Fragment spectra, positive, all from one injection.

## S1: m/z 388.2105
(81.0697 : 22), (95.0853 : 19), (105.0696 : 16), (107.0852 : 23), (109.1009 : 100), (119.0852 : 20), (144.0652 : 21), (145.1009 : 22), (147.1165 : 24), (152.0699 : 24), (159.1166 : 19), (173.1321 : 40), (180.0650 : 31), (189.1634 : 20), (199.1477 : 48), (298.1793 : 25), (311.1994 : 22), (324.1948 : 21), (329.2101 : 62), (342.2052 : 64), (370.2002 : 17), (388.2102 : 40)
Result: The ion is C22H30NO5+. RT 333 s.
Annotated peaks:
81.0697 C6H9+
95.0853 C7H11+
105.0696 C8H9+
107.0852 C8H11+
109.1009 C8H13+
119.0852 C9H11+
144.0652 C6H10NO3+
145.1009 C11H13+
147.1165 C11H15+
152.0699 C8H10NO2+
159.1166 C12H15+
173.1321 C13H17+
180.0650 C9H10NO3+
189.1634 C14H21+
199.1477 C15H19+
298.1793 C19H24NO2+ (C3H6O3 lost)
311.1994 C21H27O2+ (CH3NO3 lost)
324.1948 C21H26NO2+ (CH2O2 + H2O lost)
329.2101 C21H29O3+ (CHNO2 lost)
342.2052 C21H28NO3+ (CH2O2 lost)
370.2002 C22H28NO4+ (H2O lost)
388.2102 C22H30NO5+ (precursor)

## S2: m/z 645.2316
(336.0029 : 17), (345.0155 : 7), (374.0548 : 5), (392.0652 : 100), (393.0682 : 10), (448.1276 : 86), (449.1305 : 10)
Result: Unknown. RT 333 s.

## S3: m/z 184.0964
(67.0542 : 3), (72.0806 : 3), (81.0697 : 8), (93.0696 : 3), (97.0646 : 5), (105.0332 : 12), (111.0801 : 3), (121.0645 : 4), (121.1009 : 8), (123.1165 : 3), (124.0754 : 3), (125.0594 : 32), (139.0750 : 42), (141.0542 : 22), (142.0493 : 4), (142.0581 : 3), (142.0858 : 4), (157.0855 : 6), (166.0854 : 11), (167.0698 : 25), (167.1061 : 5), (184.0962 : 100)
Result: Likely formula C9H13NO3 ([M+H]+, ion C9H14NO3+). RT 334 s.
Annotated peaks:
67.0542 C5H7+
72.0806 C4H10N+
81.0697 C6H9+
93.0696 C7H9+ (C2H5NO3 lost)
97.0646 C6H9O+ (C3H5NO2 lost)
105.0332 C7H5O+ (C2H9NO2 lost)
111.0801 C7H11O+ (C2H3NO2 lost)
121.0645 C8H9O+ (CH5NO2 lost)
124.0754 C7H10NO+ (C2H4O2 lost)
125.0594 C7H9O2+ (C2H5NO lost)
139.0750 C8H11O2+ (CH3NO lost)
141.0542 C7H9O3+ (C2H5N lost)
142.0493 C6H8NO3+ (C3H6 lost)
142.0858 C7H12NO2+ (C2H2O lost)
157.0855 C8H13O3+ (HCN lost)
166.0854 C9H12NO2+ (H2O lost)
167.0698 C9H11O3+ (NH3 lost)
184.0962 C9H14NO3+ (precursor)
Possible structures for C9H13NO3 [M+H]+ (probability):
3-Aipta, CC(=O)C1=C(O)C(C(C)C)NC1=O (20%)
other (80%)

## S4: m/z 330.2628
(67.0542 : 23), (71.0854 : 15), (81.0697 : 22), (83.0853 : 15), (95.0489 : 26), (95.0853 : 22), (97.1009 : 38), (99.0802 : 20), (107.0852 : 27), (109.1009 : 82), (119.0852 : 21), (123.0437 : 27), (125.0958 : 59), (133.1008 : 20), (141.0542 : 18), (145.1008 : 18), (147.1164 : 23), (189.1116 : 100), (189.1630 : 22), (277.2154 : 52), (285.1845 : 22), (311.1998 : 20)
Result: Likely formula C18H32O4 ([M+NH4]+, ion C18H36NO4+). RT 334 s.
Annotated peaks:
67.0542 C5H7+
71.0854 C5H11+
81.0697 C6H9+
83.0853 C6H11+
95.0489 C6H7O+
95.0853 C7H11+
97.1009 C7H13+
99.0802 C6H11O+
107.0852 C8H11+
109.1009 C8H13+
119.0852 C9H11+
123.0437 C7H7O2+
125.0958 C8H13O+
133.1008 C10H13+
141.0542 C7H9O3+
145.1008 C11H13+
147.1164 C11H15+
189.1116 C9H17O4+
277.2154 C18H29O2+ (2 H2O + NH3 lost)

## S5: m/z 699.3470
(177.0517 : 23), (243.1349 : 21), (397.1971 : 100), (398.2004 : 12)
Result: No confident match or formula. RT 335 s.

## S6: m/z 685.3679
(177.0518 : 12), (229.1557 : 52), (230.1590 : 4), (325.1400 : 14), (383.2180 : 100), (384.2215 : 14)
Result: No annotation. RT 336 s.

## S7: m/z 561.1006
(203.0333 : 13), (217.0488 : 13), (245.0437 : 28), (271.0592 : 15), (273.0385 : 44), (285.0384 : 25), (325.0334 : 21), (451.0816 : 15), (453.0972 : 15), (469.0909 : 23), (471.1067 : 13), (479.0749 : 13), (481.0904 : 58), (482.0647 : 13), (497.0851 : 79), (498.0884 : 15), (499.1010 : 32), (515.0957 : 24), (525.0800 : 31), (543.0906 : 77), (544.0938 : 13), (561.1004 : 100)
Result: Likely formula C29H20O12 ([M+H]+, ion C29H21O12+). RT 337 s.
Annotated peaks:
203.0333 C11H7O4+
217.0488 C12H9O4+
245.0437 C13H9O5+
271.0592 C15H11O5+
273.0385 C14H9O6+
285.0384 C15H9O6+
325.0334 C17H9O7+
451.0816 C27H15O7+
453.0972 C27H17O7+
469.0909 C27H17O8+ (C2H4O4 lost)
471.1067 C27H19O8+ (C2H2O4 lost)
479.0749 C28H15O8+ (CH6O4 lost)
481.0904 C28H17O8+ (CH4O4 lost)
497.0851 C28H17O9+ (CH2O2 + H2O lost)
499.1010 C28H19O9+ (CH2O3 lost)
515.0957 C28H19O10+ (CH2O2 lost)
525.0800 C29H17O10+ (2 H2O lost)
543.0906 C29H19O11+ (H2O lost)
561.1004 C29H21O12+ (precursor)
Possible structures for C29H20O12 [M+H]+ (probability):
Alternarlactone B, COc1cc(O)c2c(c1)C1=CC(=O)C3(O)Oc4c(O)cc5oc(=O)c6c(O)cc(OC)cc6c5c4C3C1(C)OC2=O (13%)
Verrulactone E, COc1cc(O)c2c(c1)C1=CC(=O)C3(O)c4c(OC)cc(O)c5c(=O)oc6cc(O)c(O)c(c6c45)C3C1(C)OC2=O (10%)
other (77%)

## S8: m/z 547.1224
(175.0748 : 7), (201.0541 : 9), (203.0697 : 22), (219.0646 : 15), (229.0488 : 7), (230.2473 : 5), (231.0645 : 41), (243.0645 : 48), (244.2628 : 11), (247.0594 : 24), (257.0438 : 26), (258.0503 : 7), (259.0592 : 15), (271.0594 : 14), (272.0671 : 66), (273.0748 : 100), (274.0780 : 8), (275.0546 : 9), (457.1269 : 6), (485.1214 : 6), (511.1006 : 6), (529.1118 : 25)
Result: The ion is C29H23O11+. RT 337 s.
Annotated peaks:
175.0748 C11H11O2+
201.0541 C12H9O3+
203.0697 C12H11O3+
219.0646 C12H11O4+
229.0488 C13H9O4+
231.0645 C13H11O4+
243.0645 C14H11O4+
247.0594 C13H11O5+
257.0438 C14H9O5+
259.0592 C14H11O5+
271.0594 C15H11O5+
272.0671 C15H12O5+•
273.0748 C15H13O5+
275.0546 C14H11O6+
457.1269 C27H21O7+ (C2H2O4 lost)
485.1214 C28H21O8+ (CH2O3 lost)
511.1006 C29H19O9+ (2 H2O lost)
529.1118 C29H21O10+ (H2O lost)

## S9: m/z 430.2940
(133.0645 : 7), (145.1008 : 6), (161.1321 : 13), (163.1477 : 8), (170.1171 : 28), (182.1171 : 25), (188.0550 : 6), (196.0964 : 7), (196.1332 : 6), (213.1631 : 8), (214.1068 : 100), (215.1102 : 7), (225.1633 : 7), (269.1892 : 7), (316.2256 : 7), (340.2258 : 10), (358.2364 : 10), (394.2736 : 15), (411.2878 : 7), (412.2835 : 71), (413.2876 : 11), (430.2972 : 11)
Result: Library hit: CCC(C)c1c(O)c(C(=O)C2C3C(C)CC(C)CC3C=CC2C2(C)OC2C)c(O)n1C; C26H39NO4; [M+H]+. RT 338 s.
Annotated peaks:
145.1008 C11H13+
161.1321 C12H17+
163.1477 C12H19+
170.1171 C9H16NO2+ (piece *c1c(O)c(C(C)CC)n(C)c1O)
182.1171 C10H16NO2+
196.0964 C10H14NO3+ (piece *C(=O)c1c(O)c(C(C)CC)n(C)c1O)
196.1332 C11H18NO2+
213.1631 C16H21+
214.1068 C10H16NO4+
225.1633 C17H21+
316.2256 C20H30NO2+
340.2258 C22H30NO2+ (C4H10O2 lost)
358.2364 C22H32NO3+ (piece *C1C=CC2CC(C)CC(C)C2C1C(=O)c1c(O)c(C(C)CC)n(C)c1O)
394.2736 C26H36NO2+ (2 H2O lost)
412.2835 C26H38NO3+ (H2O lost)
430.2972 C26H40NO4+ (precursor)

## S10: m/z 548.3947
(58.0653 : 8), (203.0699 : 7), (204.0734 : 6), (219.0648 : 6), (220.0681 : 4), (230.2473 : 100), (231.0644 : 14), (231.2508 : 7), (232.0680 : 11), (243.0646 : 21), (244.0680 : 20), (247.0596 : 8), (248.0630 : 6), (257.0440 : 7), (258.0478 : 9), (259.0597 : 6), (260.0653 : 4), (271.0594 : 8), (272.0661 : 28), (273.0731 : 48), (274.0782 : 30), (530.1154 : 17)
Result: No annotation. RT 340 s.

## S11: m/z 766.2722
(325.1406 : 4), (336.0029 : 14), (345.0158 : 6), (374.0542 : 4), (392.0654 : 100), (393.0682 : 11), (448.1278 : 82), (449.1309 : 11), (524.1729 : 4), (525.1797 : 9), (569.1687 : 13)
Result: No confident match or formula. RT 341 s.

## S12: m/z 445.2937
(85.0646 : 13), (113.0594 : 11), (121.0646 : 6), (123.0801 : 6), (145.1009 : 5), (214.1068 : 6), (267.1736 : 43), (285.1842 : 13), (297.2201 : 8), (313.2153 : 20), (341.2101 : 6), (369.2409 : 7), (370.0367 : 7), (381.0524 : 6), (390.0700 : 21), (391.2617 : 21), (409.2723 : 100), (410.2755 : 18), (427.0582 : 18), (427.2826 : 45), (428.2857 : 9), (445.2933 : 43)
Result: The ion is C27H41O5+. RT 341 s.
Annotated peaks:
85.0646 C5H9O+
113.0594 C6H9O2+
121.0646 C8H9O+
123.0801 C8H11O+
145.1009 C11H13+
267.1736 C19H23O+
285.1842 C19H25O2+
297.2201 C21H29O+
313.2153 C21H29O2+
341.2101 C22H29O3+
369.2409 C24H33O3+ (C3H8O2 lost)
391.2617 C27H35O2+ (3 H2O lost)
409.2723 C27H37O3+ (2 H2O lost)
427.2826 C27H39O4+ (H2O lost)
445.2933 C27H41O5+ (precursor)

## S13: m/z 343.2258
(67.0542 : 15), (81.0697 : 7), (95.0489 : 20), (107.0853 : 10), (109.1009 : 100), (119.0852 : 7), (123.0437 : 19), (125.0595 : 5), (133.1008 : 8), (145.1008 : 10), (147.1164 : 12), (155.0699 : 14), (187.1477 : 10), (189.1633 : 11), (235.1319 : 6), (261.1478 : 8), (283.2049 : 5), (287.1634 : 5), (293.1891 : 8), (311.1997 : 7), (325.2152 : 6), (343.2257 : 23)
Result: The ion is C22H31O3+. RT 342 s.
Annotated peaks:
67.0542 C5H7+
81.0697 C6H9+
95.0489 C6H7O+
107.0853 C8H11+
109.1009 C8H13+
119.0852 C9H11+
123.0437 C7H7O2+
125.0595 C7H9O2+
133.1008 C10H13+
145.1008 C11H13+
147.1164 C11H15+
155.0699 C8H11O3+
187.1477 C14H19+
189.1633 C14H21+
235.1319 C14H19O3+
261.1478 C16H21O3+ (C6H10 lost)
283.2049 C20H27O+ (C2H4O2 lost)
287.1634 C18H23O3+ (C4H8 lost)
293.1891 C21H25O+ (CH6O2 lost)
311.1997 C21H27O2+ (CH4O lost)
325.2152 C22H29O2+ (H2O lost)
343.2257 C22H31O3+ (precursor)

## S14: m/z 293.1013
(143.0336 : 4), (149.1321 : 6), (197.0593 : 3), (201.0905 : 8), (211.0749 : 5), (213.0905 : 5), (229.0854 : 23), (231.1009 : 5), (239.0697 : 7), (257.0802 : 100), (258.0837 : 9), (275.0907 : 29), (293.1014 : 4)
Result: [M+H]+, C15H16O6, COc1cc(O)c2c(c1)C1=CC(O)C(O)CC1(C)OC2=O, Altenuene [level 2]. RT 342 s.
Annotated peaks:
197.0593 C13H9O2+ (C2H8O4 lost)
201.0905 C13H13O2+ (C2H4O4 lost)
211.0749 C14H11O2+ (CH6O4 lost)
213.0905 C14H13O2+ (CH4O4 lost)
229.0854 C14H13O3+ (CH2O2 + H2O lost)
231.1009 C14H15O3+ (CH2O3 lost)
239.0697 C15H11O3+ (3 H2O lost)
257.0802 C15H13O4+ (2 H2O lost)
275.0907 C15H15O5+ (H2O lost)
293.1014 C15H17O6+ (precursor)

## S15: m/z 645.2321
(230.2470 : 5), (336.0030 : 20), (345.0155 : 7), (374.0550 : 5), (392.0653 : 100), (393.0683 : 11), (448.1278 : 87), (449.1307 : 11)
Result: No annotation. RT 343 s.

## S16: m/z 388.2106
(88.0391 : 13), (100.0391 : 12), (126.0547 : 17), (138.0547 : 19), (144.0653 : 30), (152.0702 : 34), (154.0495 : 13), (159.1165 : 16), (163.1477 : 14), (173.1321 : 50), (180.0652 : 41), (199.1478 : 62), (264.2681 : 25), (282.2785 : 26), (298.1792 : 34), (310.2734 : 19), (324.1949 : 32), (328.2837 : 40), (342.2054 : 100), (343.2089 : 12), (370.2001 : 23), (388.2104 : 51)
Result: Likely formula C22H29NO5 ([M+H]+, ion C22H30NO5+). RT 344 s.
Annotated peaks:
88.0391 C3H6NO2+
100.0391 C4H6NO2+
126.0547 C6H8NO2+
138.0547 C7H8NO2+
144.0653 C6H10NO3+
152.0702 C8H10NO2+
154.0495 C7H8NO3+
159.1165 C12H15+
163.1477 C12H19+
173.1321 C13H17+
180.0652 C9H10NO3+
199.1478 C15H19+
298.1792 C19H24NO2+ (C3H6O3 lost)
324.1949 C21H26NO2+ (CH2O2 + H2O lost)
342.2054 C21H28NO3+ (CH2O2 lost)
370.2001 C22H28NO4+ (H2O lost)
388.2104 C22H30NO5+ (precursor)

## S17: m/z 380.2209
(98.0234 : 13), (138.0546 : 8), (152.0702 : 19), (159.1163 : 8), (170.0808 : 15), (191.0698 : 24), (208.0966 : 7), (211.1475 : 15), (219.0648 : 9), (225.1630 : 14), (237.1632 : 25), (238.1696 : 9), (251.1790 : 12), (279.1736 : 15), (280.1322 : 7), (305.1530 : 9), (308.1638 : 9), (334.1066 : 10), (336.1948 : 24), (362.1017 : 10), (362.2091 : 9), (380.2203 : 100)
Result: The ion is C24H30NO3+. RT 344 s.
Annotated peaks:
98.0234 C4H4NO2+
138.0546 C7H8NO2+
152.0702 C8H10NO2+
159.1163 C12H15+
170.0808 C8H12NO3+
191.0698 C11H11O3+
208.0966 C11H14NO3+
211.1475 C16H19+
225.1630 C17H21+
237.1632 C18H21+
251.1790 C19H23+
279.1736 C20H23O+
280.1322 C18H18NO2+
305.1530 C21H21O2+ (C3H9NO lost)
308.1638 C20H22NO2+ (C4H8O lost)
336.1948 C22H26NO2+ (C2H4O lost)
380.2203 C24H30NO3+ (precursor)

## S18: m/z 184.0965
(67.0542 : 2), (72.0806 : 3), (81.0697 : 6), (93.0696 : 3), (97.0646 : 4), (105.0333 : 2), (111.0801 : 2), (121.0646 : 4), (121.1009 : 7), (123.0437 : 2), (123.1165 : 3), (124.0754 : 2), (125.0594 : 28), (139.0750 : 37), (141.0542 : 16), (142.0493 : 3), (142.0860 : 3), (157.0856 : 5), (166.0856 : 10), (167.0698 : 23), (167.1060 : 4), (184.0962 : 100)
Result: Likely formula C9H13NO3 ([M+H]+, ion C9H14NO3+). RT 345 s.
Annotated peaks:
67.0542 C5H7+
72.0806 C4H10N+
81.0697 C6H9+
93.0696 C7H9+ (C2H5NO3 lost)
97.0646 C6H9O+ (C3H5NO2 lost)
105.0333 C7H5O+ (C2H9NO2 lost)
111.0801 C7H11O+ (C2H3NO2 lost)
121.0646 C8H9O+ (CH5NO2 lost)
123.0437 C7H7O2+ (C2H7NO lost)
124.0754 C7H10NO+ (C2H4O2 lost)
125.0594 C7H9O2+ (C2H5NO lost)
139.0750 C8H11O2+ (CH3NO lost)
141.0542 C7H9O3+ (C2H5N lost)
142.0493 C6H8NO3+ (C3H6 lost)
142.0860 C7H12NO2+ (C2H2O lost)
157.0856 C8H13O3+ (HCN lost)
166.0856 C9H12NO2+ (H2O lost)
167.0698 C9H11O3+ (NH3 lost)
184.0962 C9H14NO3+ (precursor)
Possible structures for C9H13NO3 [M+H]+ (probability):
3-Aipta, CC(=O)C1=C(O)C(C(C)C)NC1=O (20%)
other (80%)

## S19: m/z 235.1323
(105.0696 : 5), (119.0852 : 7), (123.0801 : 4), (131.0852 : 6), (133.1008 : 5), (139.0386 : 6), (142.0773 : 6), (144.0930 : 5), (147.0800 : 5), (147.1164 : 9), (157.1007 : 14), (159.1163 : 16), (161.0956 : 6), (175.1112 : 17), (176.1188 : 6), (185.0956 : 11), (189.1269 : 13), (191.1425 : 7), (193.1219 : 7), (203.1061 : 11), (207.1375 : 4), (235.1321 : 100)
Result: The ion is C14H19O3+. RT 346 s.
Annotated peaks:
105.0696 C8H9+
119.0852 C9H11+
123.0801 C8H11O+
131.0852 C10H11+
133.1008 C10H13+
139.0386 C7H7O3+ (C7H12 lost)
142.0773 C11H10+•
144.0930 C11H12+•
147.0800 C10H11O+ (C4H8O2 lost)
147.1164 C11H15+ (C3H4O3 lost)
157.1007 C12H13+ (C2H6O3 lost)
159.1163 C12H15+ (C2H4O3 lost)
161.0956 C11H13O+ (C3H6O2 lost)
175.1112 C12H15O+ (C2H4O2 lost)
176.1188 C12H16O+•
185.0956 C13H13O+ (CH6O2 lost)
189.1269 C13H17O+ (CH2O2 lost)
191.1425 C13H19O+ (CO2 lost)
193.1219 C12H17O2+ (C2H2O lost)
203.1061 C13H15O2+ (CH4O lost)
207.1375 C13H19O2+ (CO lost)
235.1321 C14H19O3+ (precursor)

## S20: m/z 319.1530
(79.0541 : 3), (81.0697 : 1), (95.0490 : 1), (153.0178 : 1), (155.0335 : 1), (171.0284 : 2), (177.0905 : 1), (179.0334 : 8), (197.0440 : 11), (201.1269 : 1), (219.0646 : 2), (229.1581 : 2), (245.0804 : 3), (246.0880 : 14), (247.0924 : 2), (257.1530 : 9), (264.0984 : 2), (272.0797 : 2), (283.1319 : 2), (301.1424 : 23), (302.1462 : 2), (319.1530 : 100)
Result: Likely formula C18H22O5 ([M+H]+, ion C18H23O5+). RT 346 s.
Annotated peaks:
79.0541 C6H7+
81.0697 C6H9+
95.0490 C6H7O+
153.0178 C7H5O4+
155.0335 C7H7O4+
171.0284 C7H7O5+
177.0905 C11H13O2+
179.0334 C9H7O4+
197.0440 C9H9O5+
201.1269 C14H17O+
219.0646 C12H11O4+
229.1581 C16H21O+ (C2H2O4 lost)
245.0804 C14H13O4+ (C4H10O lost)
246.0880 C14H14O4+•
257.1530 C17H21O2+ (CH2O3 lost)
283.1319 C18H19O3+ (2 H2O lost)
301.1424 C18H21O4+ (H2O lost)
319.1530 C18H23O5+ (precursor)

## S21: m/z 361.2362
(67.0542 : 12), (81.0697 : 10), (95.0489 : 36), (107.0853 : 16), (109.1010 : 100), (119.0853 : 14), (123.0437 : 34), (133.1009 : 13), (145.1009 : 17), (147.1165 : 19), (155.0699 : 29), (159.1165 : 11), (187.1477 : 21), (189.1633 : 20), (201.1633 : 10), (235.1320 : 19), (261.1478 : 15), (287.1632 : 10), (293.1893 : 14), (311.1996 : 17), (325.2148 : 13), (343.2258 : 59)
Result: The ion is C22H33O4+. RT 346 s.
Annotated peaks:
67.0542 C5H7+
81.0697 C6H9+
95.0489 C6H7O+
107.0853 C8H11+
109.1010 C8H13+
119.0853 C9H11+
123.0437 C7H7O2+
133.1009 C10H13+
145.1009 C11H13+
147.1165 C11H15+
155.0699 C8H11O3+
159.1165 C12H15+
187.1477 C14H19+
189.1633 C14H21+
201.1633 C15H21+
235.1320 C14H19O3+
261.1478 C16H21O3+
287.1632 C18H23O3+ (C4H10O lost)
293.1893 C21H25O+ (CH8O3 lost)
311.1996 C21H27O2+ (CH6O2 lost)
325.2148 C22H29O2+ (2 H2O lost)
343.2258 C22H31O3+ (H2O lost)

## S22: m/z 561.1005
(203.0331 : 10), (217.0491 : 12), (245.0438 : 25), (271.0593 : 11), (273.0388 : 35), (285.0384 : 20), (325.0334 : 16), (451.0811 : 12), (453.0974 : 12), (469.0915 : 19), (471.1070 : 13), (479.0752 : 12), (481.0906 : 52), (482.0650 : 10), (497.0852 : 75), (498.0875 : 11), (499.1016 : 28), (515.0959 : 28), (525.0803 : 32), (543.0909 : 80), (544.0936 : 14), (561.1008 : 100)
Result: The ion is C29H21O12+. RT 347 s.
Annotated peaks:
203.0331 C11H7O4+
217.0491 C12H9O4+
245.0438 C13H9O5+
271.0593 C15H11O5+
273.0388 C14H9O6+
285.0384 C15H9O6+
325.0334 C17H9O7+
451.0811 C27H15O7+
469.0915 C27H17O8+ (C2H4O4 lost)
471.1070 C27H19O8+ (C2H2O4 lost)
479.0752 C28H15O8+ (CH6O4 lost)
481.0906 C28H17O8+ (CH4O4 lost)
497.0852 C28H17O9+ (CH2O2 + H2O lost)
499.1016 C28H19O9+ (CH2O3 lost)
515.0959 C28H19O10+ (CH2O2 lost)
525.0803 C29H17O10+ (2 H2O lost)
543.0909 C29H19O11+ (H2O lost)
561.1008 C29H21O12+ (precursor)

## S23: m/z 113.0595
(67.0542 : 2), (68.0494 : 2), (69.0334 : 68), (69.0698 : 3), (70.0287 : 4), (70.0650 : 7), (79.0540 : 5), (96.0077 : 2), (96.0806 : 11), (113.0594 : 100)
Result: The ion is C6H9O2+. Possibly formed in the source. RT 349 s.
Annotated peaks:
69.0334 C4H5O+ (C2H4O lost)
69.0698 C5H9+ (CO2 lost)
113.0594 C6H9O2+ (precursor)

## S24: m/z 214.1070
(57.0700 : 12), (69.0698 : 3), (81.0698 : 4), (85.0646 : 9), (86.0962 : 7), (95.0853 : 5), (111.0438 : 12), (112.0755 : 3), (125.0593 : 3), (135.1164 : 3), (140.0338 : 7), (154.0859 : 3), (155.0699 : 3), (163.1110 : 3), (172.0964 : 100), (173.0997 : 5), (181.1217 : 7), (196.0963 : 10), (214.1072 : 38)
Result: The ion is C10H16NO4+. RT 350 s.
Annotated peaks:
57.0700 C4H9+
85.0646 C5H9O+
86.0962 C5H12N+
95.0853 C7H11+
111.0438 C6H7O2+
140.0338 C6H6NO3+ (C4H10O lost)
172.0964 C8H14NO3+ (C2H2O lost)
196.0963 C10H14NO3+ (H2O lost)
214.1072 C10H16NO4+ (precursor)

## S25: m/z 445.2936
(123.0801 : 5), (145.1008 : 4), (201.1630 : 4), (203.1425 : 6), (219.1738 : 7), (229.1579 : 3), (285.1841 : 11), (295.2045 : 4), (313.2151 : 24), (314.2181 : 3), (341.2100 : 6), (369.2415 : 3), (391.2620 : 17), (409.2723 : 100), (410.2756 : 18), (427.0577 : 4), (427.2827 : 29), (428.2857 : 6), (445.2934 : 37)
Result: The ion is C27H41O5+. RT 352 s.
Annotated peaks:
123.0801 C8H11O+
203.1425 C14H19O+
219.1738 C15H23O+
285.1841 C19H25O2+
313.2151 C21H29O2+
341.2100 C22H29O3+
391.2620 C27H35O2+ (3 H2O lost)
409.2723 C27H37O3+ (2 H2O lost)
427.2827 C27H39O4+ (H2O lost)
445.2934 C27H41O5+ (precursor)

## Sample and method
Sample origin: Alternaria
MS platform: Q Exactive
Preparation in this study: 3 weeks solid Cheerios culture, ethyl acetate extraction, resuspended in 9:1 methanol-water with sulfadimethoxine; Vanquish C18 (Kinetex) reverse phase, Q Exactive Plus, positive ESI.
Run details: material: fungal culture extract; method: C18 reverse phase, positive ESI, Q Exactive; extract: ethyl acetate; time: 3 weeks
Dataset: Chemical and Genetic Fungal Diversity
